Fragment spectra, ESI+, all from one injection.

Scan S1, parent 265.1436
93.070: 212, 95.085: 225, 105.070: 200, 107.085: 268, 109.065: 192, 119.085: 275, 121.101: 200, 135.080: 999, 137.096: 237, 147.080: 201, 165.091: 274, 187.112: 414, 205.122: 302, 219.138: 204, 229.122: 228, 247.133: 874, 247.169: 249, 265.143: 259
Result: The ion is C15H21O4+. RT = 543 s

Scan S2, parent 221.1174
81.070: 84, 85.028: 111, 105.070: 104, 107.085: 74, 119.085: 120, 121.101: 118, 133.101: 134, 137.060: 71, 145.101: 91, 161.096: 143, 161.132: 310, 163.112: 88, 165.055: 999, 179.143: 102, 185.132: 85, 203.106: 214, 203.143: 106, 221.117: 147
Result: Peaks explained: 203.106 C13H15O2+, 165.055 C9H9O3+, 161.096 C11H13O+, 119.085 C9H11+, 105.070 C8H9+, 85.028 C4H5O2+. The ion is C13H17O3+. RT = 540 s

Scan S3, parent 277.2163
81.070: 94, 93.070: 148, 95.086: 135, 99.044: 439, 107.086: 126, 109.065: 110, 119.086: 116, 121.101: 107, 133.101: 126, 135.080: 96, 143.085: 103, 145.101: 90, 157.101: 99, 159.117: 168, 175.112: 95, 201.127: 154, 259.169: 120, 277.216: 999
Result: Fragments: 159.117 C12H15+, 99.044 C5H7O2+, 95.086 C7H11+, 93.070 C7H9+. The ion is C18H29O2+. RT = 541 s

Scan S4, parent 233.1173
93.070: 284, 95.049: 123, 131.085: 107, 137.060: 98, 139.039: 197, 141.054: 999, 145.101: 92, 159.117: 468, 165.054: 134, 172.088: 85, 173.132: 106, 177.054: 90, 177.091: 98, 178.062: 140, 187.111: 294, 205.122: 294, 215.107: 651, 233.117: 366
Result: Fragments: 215.107 C14H15O2+, 141.054 C7H9O3+. The ion is C14H17O3+. RT = 545 s

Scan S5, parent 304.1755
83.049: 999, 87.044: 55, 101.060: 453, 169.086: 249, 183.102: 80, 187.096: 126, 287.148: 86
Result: The ion is C14H26NO6+. RT = 540 s

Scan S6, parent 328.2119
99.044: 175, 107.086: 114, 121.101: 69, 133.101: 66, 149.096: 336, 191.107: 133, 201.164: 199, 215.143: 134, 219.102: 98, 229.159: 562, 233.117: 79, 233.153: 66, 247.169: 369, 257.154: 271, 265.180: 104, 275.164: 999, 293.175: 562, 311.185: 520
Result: Peaks explained: 311.185 C17H27O5+, 293.175 C17H25O4+, 275.164 C17H23O3+, 247.169 C16H23O2+, 229.159 C16H21O+, 149.096 C10H13O+. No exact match. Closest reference: Isolactarorufin, CC1(C)CC2C(C1)C(C)(O)C13CC1(COC3=O)C2O ([M+NH4]+ 284.1856), shifted by +44.0262 (+C2H4O). Formula C17H26O5, [M+NH4]+. Treat the relationship as a lead only. RT = 544 s

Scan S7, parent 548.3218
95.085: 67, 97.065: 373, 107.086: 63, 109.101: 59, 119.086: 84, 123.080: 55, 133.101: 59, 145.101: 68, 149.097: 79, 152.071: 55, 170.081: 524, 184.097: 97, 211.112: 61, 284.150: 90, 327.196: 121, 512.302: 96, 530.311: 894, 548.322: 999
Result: The ion is C30H46NO8+. RT = 543 s

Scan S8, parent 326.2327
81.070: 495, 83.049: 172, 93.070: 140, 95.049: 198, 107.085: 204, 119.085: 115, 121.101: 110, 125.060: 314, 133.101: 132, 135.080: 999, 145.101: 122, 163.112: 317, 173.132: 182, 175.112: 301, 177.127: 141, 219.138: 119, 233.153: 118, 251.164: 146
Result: Main product ions: 163.112 C11H15O+, 81.070 C6H9+. The ion is C18H32NO4+. RT = 539 s

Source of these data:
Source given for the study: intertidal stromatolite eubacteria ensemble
Mass spectrometer: Q Exactive
Study design: Dissolved organic matter in water from an intertidal stromatolite barrage pool was profiled at ten flagged sites over two days. The data pair with extracts of stromatolite substrate cores from the same site. Site S9 is marine water.
Sample metadata: setting: stromatolite barrage pool; material: pool water (dissolved organic matter); method: C18 reverse phase, positive ESI, Q Exactive; extract: methanol (100%); site: S8
Project: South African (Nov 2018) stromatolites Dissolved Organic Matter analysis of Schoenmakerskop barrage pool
